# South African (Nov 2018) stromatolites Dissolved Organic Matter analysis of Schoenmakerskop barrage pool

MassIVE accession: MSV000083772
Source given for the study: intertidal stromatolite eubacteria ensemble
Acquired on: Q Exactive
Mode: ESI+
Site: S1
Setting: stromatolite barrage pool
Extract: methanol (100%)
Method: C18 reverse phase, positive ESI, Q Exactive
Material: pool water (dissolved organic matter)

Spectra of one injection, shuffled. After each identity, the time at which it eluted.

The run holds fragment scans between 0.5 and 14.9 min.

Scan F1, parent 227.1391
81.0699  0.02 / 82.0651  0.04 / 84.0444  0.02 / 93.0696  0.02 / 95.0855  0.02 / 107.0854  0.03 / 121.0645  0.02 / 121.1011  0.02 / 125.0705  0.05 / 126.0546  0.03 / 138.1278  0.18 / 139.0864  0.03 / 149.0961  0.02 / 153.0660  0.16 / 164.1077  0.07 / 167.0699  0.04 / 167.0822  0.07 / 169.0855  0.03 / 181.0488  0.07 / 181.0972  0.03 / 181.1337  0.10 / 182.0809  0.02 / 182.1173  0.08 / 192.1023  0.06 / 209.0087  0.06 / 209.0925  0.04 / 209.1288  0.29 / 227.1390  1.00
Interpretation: Fragments: 209.1288 C11H17N2O2+, 138.1278 C9H16N+. C11H19N2O3+; most likely C11H18N2O3 as [M+H]+. No structure assigned. Retention 1.6 min.

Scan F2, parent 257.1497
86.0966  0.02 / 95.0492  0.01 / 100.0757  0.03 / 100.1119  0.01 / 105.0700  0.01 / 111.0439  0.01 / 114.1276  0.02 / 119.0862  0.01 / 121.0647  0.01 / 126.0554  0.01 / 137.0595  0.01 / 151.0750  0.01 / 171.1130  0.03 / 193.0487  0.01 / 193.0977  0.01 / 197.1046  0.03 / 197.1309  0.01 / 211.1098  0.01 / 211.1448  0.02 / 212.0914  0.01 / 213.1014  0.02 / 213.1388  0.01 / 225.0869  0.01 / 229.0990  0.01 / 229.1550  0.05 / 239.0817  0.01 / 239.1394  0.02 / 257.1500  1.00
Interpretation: Assigned ions: 229.1550 C11H21N2O3+, 100.0757 C5H10NO+. Best ion formula, uncertain: C12H21N2O4+. Retention 1.4 min.

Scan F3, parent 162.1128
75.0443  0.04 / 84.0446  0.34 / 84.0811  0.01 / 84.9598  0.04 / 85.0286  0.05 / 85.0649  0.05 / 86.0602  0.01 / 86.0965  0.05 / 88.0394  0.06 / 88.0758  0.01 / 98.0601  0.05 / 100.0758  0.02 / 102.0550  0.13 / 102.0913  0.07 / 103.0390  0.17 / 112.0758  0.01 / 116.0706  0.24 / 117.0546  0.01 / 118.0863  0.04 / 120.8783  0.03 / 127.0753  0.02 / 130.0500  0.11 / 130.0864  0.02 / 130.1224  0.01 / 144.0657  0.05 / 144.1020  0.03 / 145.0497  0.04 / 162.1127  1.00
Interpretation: Composition C7H16NO3+; not identified further. Retention 0.7 min.

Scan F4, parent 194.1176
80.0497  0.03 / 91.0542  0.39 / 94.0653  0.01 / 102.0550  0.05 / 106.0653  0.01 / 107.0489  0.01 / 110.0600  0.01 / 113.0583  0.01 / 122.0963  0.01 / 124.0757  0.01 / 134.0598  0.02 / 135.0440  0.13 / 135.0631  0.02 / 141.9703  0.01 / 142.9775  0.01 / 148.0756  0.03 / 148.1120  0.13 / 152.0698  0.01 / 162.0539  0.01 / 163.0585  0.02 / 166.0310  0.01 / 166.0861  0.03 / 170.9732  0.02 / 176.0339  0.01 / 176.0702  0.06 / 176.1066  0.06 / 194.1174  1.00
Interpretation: C11H16NO2+; most likely C11H15NO2 as [M+H]+. No structure assigned. Retention 2.1 min.

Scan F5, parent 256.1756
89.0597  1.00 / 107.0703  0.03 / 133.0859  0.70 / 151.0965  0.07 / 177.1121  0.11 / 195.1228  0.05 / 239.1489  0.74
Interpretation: Peaks explained: 239.1489 C10H23O6+, 133.0859 C6H13O3+, 89.0597 C4H9O2+. C10H22O6, seen as [M+NH4]+; assigned to pentaethylene glycol, OCCOCCOCCOCCOCCO. Retention 2.3 min.
Chance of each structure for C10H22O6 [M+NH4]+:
  pentaethylene glycol, OCCOCCOCCOCCOCCO 91%
  other 9%

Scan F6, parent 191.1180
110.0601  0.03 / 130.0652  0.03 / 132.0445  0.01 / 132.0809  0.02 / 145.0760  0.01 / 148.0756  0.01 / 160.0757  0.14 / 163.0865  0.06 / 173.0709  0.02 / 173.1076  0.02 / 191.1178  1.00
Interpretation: Fragment formulas: 173.1076 C11H13N2+, 160.0757 C10H10NO+, 148.0756 C9H10NO+, 132.0809 C9H10N+, 132.0445 C8H6NO+, 130.0652 C9H8N+. [M+H]+ of C11H14N2O. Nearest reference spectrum alline, CN1CCC2(O)c3ccccc3NC12; the fit is partial, so an isomer is as likely. Retention 2.0 min.

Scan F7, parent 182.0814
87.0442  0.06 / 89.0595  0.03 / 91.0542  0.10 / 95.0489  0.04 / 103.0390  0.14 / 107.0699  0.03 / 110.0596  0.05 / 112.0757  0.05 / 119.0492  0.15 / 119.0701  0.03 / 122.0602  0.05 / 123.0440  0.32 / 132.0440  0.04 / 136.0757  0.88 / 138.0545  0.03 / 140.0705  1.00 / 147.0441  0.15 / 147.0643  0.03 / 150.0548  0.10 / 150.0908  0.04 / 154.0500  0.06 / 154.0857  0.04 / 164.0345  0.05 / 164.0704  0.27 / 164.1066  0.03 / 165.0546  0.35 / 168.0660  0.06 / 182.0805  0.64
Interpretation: Fragments: 165.0546 C9H9O3+, 140.0705 C7H10NO2+, 136.0757 C8H10NO+, 123.0440 C7H7O2+. Composition C9H12NO3+; not identified further. Retention 1.0 min.

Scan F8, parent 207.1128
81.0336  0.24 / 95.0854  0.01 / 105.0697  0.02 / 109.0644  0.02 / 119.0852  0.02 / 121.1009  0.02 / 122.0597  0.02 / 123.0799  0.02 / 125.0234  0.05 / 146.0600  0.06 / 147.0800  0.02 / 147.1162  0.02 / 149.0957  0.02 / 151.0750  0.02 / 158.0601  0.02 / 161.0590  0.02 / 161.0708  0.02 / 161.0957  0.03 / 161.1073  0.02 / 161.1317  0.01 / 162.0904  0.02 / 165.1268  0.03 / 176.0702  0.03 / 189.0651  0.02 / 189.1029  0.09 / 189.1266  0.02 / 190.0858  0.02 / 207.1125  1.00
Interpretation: Main product ions: 189.1029 C11H13N2O+, 176.0702 C10H10NO2+, 146.0600 C9H8NO+, 81.0336 C5H5O+. Composition C11H15N2O2+; not identified further. Retention 1.2 min.

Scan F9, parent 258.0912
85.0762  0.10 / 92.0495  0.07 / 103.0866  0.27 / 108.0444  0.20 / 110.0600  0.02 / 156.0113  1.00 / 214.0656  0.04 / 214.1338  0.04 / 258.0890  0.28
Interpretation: Peaks explained: 156.0113 C6H6NO2S+, 108.0444 C6H6NO+, 103.0866 C4H11N2O+. C10H16N3O3S+; most likely C10H15N3O3S as [M+H]+. No structure assigned. Retention 2.0 min.

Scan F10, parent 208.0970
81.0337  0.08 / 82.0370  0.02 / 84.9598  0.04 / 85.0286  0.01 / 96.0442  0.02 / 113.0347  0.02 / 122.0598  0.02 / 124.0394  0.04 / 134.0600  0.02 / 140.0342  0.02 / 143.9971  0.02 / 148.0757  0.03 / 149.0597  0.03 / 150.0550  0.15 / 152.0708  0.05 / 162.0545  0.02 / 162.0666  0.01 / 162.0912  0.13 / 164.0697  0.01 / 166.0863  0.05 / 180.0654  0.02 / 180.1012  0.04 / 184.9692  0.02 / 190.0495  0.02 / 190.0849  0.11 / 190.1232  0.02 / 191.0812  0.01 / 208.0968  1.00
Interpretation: Fragments: 180.1012 C10H14NO2+, 166.0863 C9H12NO2+, 162.0912 C10H12NO+, 152.0708 C8H10NO2+, 150.0550 C8H8NO2+, 81.0337 C5H5O+. Composition C11H14NO3+; not identified further. Retention 1.5 min.

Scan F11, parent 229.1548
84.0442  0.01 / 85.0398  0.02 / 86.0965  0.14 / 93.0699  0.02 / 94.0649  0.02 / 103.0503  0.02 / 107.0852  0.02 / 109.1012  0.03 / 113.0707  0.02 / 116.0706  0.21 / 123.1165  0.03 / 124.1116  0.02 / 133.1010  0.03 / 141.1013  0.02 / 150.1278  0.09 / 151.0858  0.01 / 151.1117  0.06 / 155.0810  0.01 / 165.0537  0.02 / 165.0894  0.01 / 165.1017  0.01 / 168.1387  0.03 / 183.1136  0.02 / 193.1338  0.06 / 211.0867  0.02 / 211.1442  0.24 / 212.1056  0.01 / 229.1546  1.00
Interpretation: Assigned ions: 211.1442 C11H19N2O2+, 150.1278 C10H16N+, 116.0706 C5H10NO2+, 86.0965 C5H12N+. C11H21N2O3+; most likely C11H20N2O3 as [M+H]+. No structure assigned. Retention 2.5 min.

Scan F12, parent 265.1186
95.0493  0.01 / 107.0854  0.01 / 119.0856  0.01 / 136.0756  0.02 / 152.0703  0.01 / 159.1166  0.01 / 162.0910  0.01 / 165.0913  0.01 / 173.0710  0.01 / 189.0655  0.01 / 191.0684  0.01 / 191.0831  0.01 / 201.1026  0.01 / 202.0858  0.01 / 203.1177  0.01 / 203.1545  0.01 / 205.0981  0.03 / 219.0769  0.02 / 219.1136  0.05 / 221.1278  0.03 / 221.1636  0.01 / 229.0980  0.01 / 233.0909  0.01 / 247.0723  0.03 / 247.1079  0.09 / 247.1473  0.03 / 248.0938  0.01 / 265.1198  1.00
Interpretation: Fragment formulas: 247.1079 C13H15N2O3+, 219.1136 C12H15N2O2+. Composition C13H17N2O4+; not identified further. Retention 2.1 min.

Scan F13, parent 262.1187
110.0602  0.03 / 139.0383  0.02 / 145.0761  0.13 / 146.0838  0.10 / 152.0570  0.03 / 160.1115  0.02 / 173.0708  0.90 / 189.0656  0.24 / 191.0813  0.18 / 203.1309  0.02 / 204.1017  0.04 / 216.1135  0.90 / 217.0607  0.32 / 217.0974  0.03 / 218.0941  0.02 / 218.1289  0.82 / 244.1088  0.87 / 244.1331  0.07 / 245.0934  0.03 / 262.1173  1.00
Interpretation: C13H16N3O3+; most likely C13H15N3O3 as [M+H]+. No structure assigned. Retention 2.2 min.

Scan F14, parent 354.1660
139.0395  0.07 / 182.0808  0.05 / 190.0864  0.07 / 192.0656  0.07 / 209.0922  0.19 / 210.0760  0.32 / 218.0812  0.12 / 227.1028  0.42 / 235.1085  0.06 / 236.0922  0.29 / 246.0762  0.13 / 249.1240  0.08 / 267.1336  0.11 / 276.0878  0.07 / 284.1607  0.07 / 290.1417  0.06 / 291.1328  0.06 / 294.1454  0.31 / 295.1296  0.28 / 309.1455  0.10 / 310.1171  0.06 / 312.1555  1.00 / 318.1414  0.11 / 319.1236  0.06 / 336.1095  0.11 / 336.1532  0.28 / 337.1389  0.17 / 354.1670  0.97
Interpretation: Fragments: 312.1555 C14H22N3O5+, 227.1028 C10H15N2O4+. Composition C16H24N3O6+; not identified further. Retention 2.5 min.

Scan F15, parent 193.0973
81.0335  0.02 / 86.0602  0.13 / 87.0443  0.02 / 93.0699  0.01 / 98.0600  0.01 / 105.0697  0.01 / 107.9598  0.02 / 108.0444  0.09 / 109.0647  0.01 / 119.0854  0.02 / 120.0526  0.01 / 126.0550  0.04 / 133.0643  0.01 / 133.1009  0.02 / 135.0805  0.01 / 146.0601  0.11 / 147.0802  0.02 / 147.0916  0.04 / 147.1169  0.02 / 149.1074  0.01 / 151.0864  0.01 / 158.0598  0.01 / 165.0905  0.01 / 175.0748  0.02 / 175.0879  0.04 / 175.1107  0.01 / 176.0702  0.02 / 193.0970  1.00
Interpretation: Main product ions: 146.0601 C9H8NO+, 108.0444 C6H6NO+, 86.0602 C4H8NO+. Composition C10H13N2O2+; not identified further. Retention 1.3 min.

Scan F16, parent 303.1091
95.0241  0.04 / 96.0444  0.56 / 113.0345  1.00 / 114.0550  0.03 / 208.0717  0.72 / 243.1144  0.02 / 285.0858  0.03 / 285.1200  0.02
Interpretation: Main product ions: 208.0717 C9H10N3O3+, 113.0345 C4H5N2O2+, 96.0444 C5H6NO+. Ion C14H15N4O4+; neutral C14H14N4O4, RDBE 10; structure open. Retention 1.9 min.

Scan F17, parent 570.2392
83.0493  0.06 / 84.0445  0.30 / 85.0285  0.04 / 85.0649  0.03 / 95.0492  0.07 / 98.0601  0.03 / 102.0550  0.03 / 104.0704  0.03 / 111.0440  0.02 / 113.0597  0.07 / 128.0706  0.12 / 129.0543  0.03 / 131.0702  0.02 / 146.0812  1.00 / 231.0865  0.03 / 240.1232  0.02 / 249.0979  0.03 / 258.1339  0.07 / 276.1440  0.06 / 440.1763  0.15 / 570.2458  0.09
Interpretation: Fragment formulas: 440.1763 C17H30NO12+, 146.0812 C6H12NO3+, 84.0445 C4H6NO+. Best ion formula, uncertain: C23H40NO15+. Retention 2.5 min.

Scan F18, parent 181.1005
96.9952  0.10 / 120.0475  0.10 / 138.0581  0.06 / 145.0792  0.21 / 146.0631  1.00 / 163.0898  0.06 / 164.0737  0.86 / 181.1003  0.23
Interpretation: Fragment formulas: 164.0737 C6H14NO2S+, 146.0631 C6H12NOS+, 145.0792 C6H13N2S+, 120.0475 C4H10NOS+. Composition C6H17N2O2S+; not identified further. Retention 0.6 min.

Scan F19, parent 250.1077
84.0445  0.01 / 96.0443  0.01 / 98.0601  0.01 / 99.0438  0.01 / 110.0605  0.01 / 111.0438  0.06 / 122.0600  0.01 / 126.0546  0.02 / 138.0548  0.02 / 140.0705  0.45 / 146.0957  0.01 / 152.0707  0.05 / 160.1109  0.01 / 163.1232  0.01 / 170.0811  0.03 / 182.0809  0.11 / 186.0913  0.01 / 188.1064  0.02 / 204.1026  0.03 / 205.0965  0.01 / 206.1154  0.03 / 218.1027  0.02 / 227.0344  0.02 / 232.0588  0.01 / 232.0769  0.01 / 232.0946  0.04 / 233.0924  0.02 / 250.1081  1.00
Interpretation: Assigned ions: 182.0809 C9H12NO3+, 140.0705 C7H10NO2+. Best ion formula, uncertain: C13H16NO4+. Retention 1.0 min.

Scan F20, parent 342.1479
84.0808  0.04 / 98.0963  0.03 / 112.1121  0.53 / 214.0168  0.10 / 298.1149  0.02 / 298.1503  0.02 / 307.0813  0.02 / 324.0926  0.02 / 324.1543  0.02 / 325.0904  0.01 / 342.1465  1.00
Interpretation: Main product ions: 214.0168 C8H8NO4S+, 112.1121 C7H14N+. C15H23N3O4S, seen as [M+H]+; assigned to Sulpiride, CCN1CCCC1CNC(=O)c1cc(S(N)(=O)=O)ccc1OC. Likely class: Benzene and substituted derivatives. Retention 2.4 min.
Chance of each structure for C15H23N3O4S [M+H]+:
  Sulpiride, CCN1CCCC1CNC(=O)c1cc(S(N)(=O)=O)ccc1OC 93%
  other 7%
